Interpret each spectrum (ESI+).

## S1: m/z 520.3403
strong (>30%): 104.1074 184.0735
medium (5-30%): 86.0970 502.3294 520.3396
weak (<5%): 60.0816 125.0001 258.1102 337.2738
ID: lysophosphatidylcholine; LPC 18:2; C26H50NO7P; [M+H]+. The chain is known only by its carbons and double bonds. Retention time: 8.2 min.
Fragment ions: 86.0970 C5H12N+; 104.1074 C5H14NO+; 184.0735 C5H15NO4P+; 502.3294 C26H49NO6P+ (loss of H2O); 520.3396 precursor

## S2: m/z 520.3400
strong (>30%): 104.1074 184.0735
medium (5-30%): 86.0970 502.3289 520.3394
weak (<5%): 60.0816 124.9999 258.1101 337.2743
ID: lysophosphatidylcholine; LPC 18:2; C26H50NO7P; [M+H]+. The chain is known only by its carbons and double bonds. Retention time: 8.2 min.
Fragment ions: 86.0970 C5H12N+; 104.1074 C5H14NO+; 184.0735 C5H15NO4P+; 502.3289 C26H49NO6P+ (loss of H2O); 520.3394 precursor

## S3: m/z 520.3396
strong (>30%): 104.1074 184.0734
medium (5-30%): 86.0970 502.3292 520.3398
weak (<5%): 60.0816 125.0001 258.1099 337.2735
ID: [M+H]+ of LPC 18:2, C26H50NO7P (rule-based lipid annotation). Retention time: 8.3 min.
Fragment ions: 86.0970 C5H12N+; 104.1074 C5H14NO+; 184.0734 C5H15NO4P+; 502.3292 C26H49NO6P+ (loss of H2O); 520.3398 precursor

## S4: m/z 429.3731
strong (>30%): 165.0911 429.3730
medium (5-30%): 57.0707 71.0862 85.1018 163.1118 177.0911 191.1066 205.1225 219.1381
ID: Composition C29H49O2+; not identified further. Retention time: 8.1 min.
Fragment ions: 57.0707 C4H9+; 71.0862 C5H11+; 85.1018 C6H13+; 163.1118 C11H15O+; 165.0911 C10H13O2+; 177.0911 C11H13O2+; 191.1066 C12H15O2+; 205.1225 C13H17O2+; 219.1381 C14H19O2+; 429.3730 precursor

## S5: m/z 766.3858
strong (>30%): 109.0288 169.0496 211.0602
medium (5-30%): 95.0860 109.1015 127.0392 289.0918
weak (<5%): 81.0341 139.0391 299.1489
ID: Ion C35H60NO17+, likely [M+NH4]+ of C35H56O17; structure open. Retention time: 8.2 min.
Fragment ions: 81.0341 C5H5O+; 95.0860 C7H11+; 109.0288 C6H5O2+; 109.1015 C8H13+; 127.0392 C6H7O3+; 169.0496 C8H9O4+; 211.0602 C10H11O5+; 289.0918 C12H17O8+

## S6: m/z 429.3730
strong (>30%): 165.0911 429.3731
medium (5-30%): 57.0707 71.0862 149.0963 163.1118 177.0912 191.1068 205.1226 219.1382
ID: Composition C29H49O2+; not identified further. Retention time: 8.1 min.
Fragment ions: 57.0707 C4H9+; 71.0862 C5H11+; 149.0963 C10H13O+; 163.1118 C11H15O+; 165.0911 C10H13O2+; 177.0912 C11H13O2+; 191.1068 C12H15O2+; 205.1226 C13H17O2+; 219.1382 C14H19O2+; 429.3731 precursor

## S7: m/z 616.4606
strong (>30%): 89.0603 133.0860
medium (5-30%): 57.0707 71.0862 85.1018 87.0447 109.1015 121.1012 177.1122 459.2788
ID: Ion C30H66NO11+, likely [M+NH4]+ of C30H62O11; structure open. Retention time: 8.1 min.
Fragment ions: 57.0707 C4H9+; 71.0862 C5H11+; 85.1018 C6H13+; 87.0447 C4H7O2+; 89.0603 C4H9O2+; 109.1015 C8H13+; 121.1012 C9H13+; 133.0860 C6H13O3+; 177.1122 C8H17O4+; 459.2788 C20H43O11+
Candidates for C30H62O11 [M+NH4]+, with the chance of each: CCCCCCCCCCOCCOCCOCCOCCOCCOCCOCCOCCOCCOCCO 46%; other 54%

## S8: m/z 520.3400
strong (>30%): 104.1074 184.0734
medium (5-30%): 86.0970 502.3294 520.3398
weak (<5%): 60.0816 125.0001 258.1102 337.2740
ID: Lipid: LPC 18:2 (C26H50NO7P, [M+H]+). Retention time: 8.3 min.
Fragment ions: 86.0970 C5H12N+; 104.1074 C5H14NO+; 184.0734 C5H15NO4P+; 502.3294 C26H49NO6P+ (loss of H2O); 520.3398 precursor

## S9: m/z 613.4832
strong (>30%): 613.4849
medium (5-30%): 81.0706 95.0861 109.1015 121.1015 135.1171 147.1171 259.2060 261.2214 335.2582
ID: Ion C39H65O5+, likely [M+H]+ of C39H64O5; structure open. Likely class: Glycerolipids. Retention time: 8.0 min.
Fragment ions: 81.0706 C6H9+; 95.0861 C7H11+; 109.1015 C8H13+; 121.1015 C9H13+; 135.1171 C10H15+; 147.1171 C11H15+; 259.2060 C18H27O+; 261.2214 C18H29O+; 335.2582 C21H35O3+; 613.4849 precursor

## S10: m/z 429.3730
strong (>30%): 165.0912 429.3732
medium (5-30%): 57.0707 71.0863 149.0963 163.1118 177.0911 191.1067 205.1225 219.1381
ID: Composition C29H49O2+; not identified further. Retention time: 8.0 min.
Fragment ions: 57.0707 C4H9+; 71.0863 C5H11+; 149.0963 C10H13O+; 163.1118 C11H15O+; 165.0912 C10H13O2+; 177.0911 C11H13O2+; 191.1067 C12H15O2+; 205.1225 C13H17O2+; 219.1381 C14H19O2+; 429.3732 precursor

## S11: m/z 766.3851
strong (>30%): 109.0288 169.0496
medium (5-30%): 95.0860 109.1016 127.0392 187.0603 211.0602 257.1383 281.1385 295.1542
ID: Ion C35H60NO17+, likely [M+NH4]+ of C35H56O17; structure open. Retention time: 8.1 min.
Fragment ions: 95.0860 C7H11+; 109.0288 C6H5O2+; 109.1016 C8H13+; 127.0392 C6H7O3+; 169.0496 C8H9O4+; 187.0603 C8H11O5+; 211.0602 C10H11O5+; 257.1383 C13H21O5+; 281.1385 C15H21O5+; 295.1542 C16H23O5+

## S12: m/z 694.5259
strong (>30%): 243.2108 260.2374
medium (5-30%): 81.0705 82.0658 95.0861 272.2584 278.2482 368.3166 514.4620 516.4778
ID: [M+H]+ of HexCer 34:4;O2, C40H71NO8. Retention time: 8.2 min.
Fragment ions: 81.0705 C6H9+; 82.0658 C5H8N+; 95.0861 C7H11+; 243.2108 C18H27+; 260.2374 C18H30N+; 272.2584 C16H34NO2+; 278.2482 C18H32NO+; 368.3166 C22H42NO3+; 514.4620 C34H60NO2+; 516.4778 C34H62NO2+

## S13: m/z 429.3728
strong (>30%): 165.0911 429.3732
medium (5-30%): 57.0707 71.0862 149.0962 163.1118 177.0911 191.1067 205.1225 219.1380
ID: Composition C29H49O2+; not identified further. Retention time: 8.0 min.
Fragment ions: 57.0707 C4H9+; 71.0862 C5H11+; 149.0962 C10H13O+; 163.1118 C11H15O+; 165.0911 C10H13O2+; 177.0911 C11H13O2+; 191.1067 C12H15O2+; 205.1225 C13H17O2+; 219.1380 C14H19O2+; 429.3732 precursor

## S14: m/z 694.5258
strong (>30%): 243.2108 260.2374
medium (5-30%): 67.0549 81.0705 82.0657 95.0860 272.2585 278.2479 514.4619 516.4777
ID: [M+H]+ of HexCer 34:4;O2, C40H71NO8. Retention time: 8.2 min.
Fragment ions: 67.0549 C5H7+; 81.0705 C6H9+; 82.0657 C5H8N+; 95.0860 C7H11+; 243.2108 C18H27+; 260.2374 C18H30N+; 272.2585 C16H34NO2+; 278.2479 C18H32NO+; 514.4619 C34H60NO2+; 516.4777 C34H62NO2+

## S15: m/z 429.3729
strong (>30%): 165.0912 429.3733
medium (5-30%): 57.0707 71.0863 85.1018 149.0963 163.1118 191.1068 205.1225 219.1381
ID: Composition C29H49O2+; not identified further. Retention time: 8.0 min.
Fragment ions: 57.0707 C4H9+; 71.0863 C5H11+; 85.1018 C6H13+; 149.0963 C10H13O+; 163.1118 C11H15O+; 165.0912 C10H13O2+; 191.1068 C12H15O2+; 205.1225 C13H17O2+; 219.1381 C14H19O2+; 429.3733 precursor

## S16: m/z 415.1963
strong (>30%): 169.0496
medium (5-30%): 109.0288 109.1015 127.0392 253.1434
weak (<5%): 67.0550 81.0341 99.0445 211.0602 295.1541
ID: Composition C20H31O9+; not identified further. Retention time: 8.3 min.
Fragment ions: 109.0288 C6H5O2+; 109.1015 C8H13+; 127.0392 C6H7O3+; 169.0496 C8H9O4+; 211.0602 C10H11O5+; 253.1434 C14H21O4+

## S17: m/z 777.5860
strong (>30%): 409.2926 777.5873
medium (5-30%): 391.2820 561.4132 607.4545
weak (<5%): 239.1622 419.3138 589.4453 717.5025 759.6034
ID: No annotation. Retention time: 8.3 min.

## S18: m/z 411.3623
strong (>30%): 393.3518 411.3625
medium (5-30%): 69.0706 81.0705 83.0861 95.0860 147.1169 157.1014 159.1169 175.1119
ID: Composition C29H47O+; not identified further. Retention time: 8.3 min.
Fragment ions: 69.0706 C5H9+; 81.0705 C6H9+; 83.0861 C6H11+; 95.0860 C7H11+; 147.1169 C11H15+; 157.1014 C12H13+; 159.1169 C12H15+; 175.1119 C12H15O+; 393.3518 C29H45+ (loss of H2O); 411.3625 precursor

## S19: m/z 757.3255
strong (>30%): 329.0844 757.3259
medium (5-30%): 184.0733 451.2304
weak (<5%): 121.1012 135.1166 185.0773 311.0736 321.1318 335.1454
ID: No annotation. Retention time: 8.1 min.

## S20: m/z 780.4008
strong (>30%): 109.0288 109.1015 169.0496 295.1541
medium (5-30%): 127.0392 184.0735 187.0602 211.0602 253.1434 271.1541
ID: Ion C36H62NO17+, likely [M+NH4]+ of C36H58O17; structure open. Retention time: 8.3 min.
Fragment ions: 109.0288 C6H5O2+; 109.1015 C8H13+; 127.0392 C6H7O3+; 169.0496 C8H9O4+; 184.0735 C9H12O4+•; 187.0602 C8H11O5+; 211.0602 C10H11O5+; 253.1434 C14H21O4+; 271.1541 C14H23O5+; 295.1541 C16H23O5+

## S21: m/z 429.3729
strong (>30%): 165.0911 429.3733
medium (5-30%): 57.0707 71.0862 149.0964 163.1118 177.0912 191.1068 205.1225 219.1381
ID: Composition C29H49O2+; not identified further. Retention time: 8.1 min.
Fragment ions: 57.0707 C4H9+; 71.0862 C5H11+; 149.0964 C10H13O+; 163.1118 C11H15O+; 165.0911 C10H13O2+; 177.0912 C11H13O2+; 191.1068 C12H15O2+; 205.1225 C13H17O2+; 219.1381 C14H19O2+; 429.3733 precursor

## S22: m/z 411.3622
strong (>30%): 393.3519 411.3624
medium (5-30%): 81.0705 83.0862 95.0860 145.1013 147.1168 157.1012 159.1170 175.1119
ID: Composition C29H47O+; not identified further. Likely class: Steroids and steroid derivatives. Retention time: 8.3 min.
Fragment ions: 81.0705 C6H9+; 83.0862 C6H11+; 95.0860 C7H11+; 145.1013 C11H13+; 147.1168 C11H15+; 157.1012 C12H13+; 159.1170 C12H15+; 175.1119 C12H15O+; 393.3519 C29H45+ (loss of H2O); 411.3624 precursor

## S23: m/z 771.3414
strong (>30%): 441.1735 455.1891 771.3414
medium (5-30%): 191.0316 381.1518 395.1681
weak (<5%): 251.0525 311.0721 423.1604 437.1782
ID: Ion C35H56NaO17+, likely [M+Na]+ of C35H56O17; structure open. Retention time: 8.1 min.
Fragment ions: 191.0316 C8H8NaO4+; 381.1518 C17H26NaO8+; 395.1681 C18H28NaO8+; 441.1735 C19H30NaO10+; 455.1891 C20H32NaO10+; 771.3414 precursor

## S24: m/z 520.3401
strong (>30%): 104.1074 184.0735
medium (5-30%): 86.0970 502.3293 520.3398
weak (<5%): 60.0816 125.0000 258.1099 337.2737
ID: lysophosphatidylcholine; LPC 18:2; C26H50NO7P; [M+H]+. The chain is known only by its carbons and double bonds. Retention time: 8.2 min.
Fragment ions: 86.0970 C5H12N+; 104.1074 C5H14NO+; 184.0735 C5H15NO4P+; 502.3293 C26H49NO6P+ (loss of H2O); 520.3398 precursor

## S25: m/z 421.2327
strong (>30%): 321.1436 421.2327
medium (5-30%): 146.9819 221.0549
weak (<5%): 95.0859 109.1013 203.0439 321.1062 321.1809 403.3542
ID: Ion C18H39NaO7P+, likely [M+Na]+ of C18H39O7P; structure open. Retention time: 8.2 min.
Fragment ions: 95.0859 C7H11+; 109.1013 C8H13+; 146.9819 C2H5NaO4P+; 203.0439 C6H13NaO4P+; 221.0549 C6H15NaO5P+; 321.1436 C12H27NaO6P+; 321.1809 C13H31NaO5P+; 421.2327 precursor
Candidates for C18H39O7P [M+Na]+, with the chance of each: Tri(butoxyethyl)phosphate, CCCCOCCOP(=O)(OCCOCCCC)OCCOCCCC 17%; other 83%

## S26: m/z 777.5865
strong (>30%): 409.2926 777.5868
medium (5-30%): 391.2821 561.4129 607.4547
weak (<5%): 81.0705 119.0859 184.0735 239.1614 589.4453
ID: Unassigned. Retention time: 8.1 min.

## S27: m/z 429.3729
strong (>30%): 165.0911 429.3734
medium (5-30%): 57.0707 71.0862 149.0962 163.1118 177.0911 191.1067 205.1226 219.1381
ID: Composition C29H49O2+; not identified further. Retention time: 8.1 min.
Fragment ions: 57.0707 C4H9+; 71.0862 C5H11+; 149.0962 C10H13O+; 163.1118 C11H15O+; 165.0911 C10H13O2+; 177.0911 C11H13O2+; 191.1067 C12H15O2+; 205.1226 C13H17O2+; 219.1381 C14H19O2+; 429.3734 precursor

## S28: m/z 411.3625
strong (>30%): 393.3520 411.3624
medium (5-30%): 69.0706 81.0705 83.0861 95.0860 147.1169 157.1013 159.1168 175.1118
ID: Composition C29H47O+; not identified further. Retention time: 8.2 min.
Fragment ions: 69.0706 C5H9+; 81.0705 C6H9+; 83.0861 C6H11+; 95.0860 C7H11+; 147.1169 C11H15+; 157.1013 C12H13+; 159.1168 C12H15+; 175.1118 C12H15O+; 393.3520 C29H45+ (loss of H2O); 411.3624 precursor

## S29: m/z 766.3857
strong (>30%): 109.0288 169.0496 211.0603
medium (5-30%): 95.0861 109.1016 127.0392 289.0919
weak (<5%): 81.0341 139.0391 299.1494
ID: Ion C35H60NO17+, likely [M+NH4]+ of C35H56O17; structure open. Retention time: 8.3 min.
Fragment ions: 81.0341 C5H5O+; 95.0861 C7H11+; 109.0288 C6H5O2+; 109.1016 C8H13+; 127.0392 C6H7O3+; 169.0496 C8H9O4+; 211.0603 C10H11O5+; 289.0919 C12H17O8+

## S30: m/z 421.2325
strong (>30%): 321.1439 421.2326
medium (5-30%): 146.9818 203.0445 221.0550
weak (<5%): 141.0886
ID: Ion C18H39NaO7P+, likely [M+Na]+ of C18H39O7P; structure open. Likely class: Organic phosphoric acids and derivatives. Retention time: 8.2 min.
Fragment ions: 146.9818 C2H5NaO4P+; 203.0445 C6H13NaO4P+; 221.0550 C6H15NaO5P+; 321.1439 C12H27NaO6P+; 421.2326 precursor
Candidates for C18H39O7P [M+Na]+, with the chance of each: Tri(butoxyethyl)phosphate, CCCCOCCOP(=O)(OCCOCCCC)OCCOCCCC 17%; other 83%

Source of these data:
Species named by the depositors: Viridiplantae
Instrument: Orbitrap Fusion
Setting: botanical garden, adult live plants
Dataset: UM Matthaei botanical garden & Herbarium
Keywords: Plant peptides
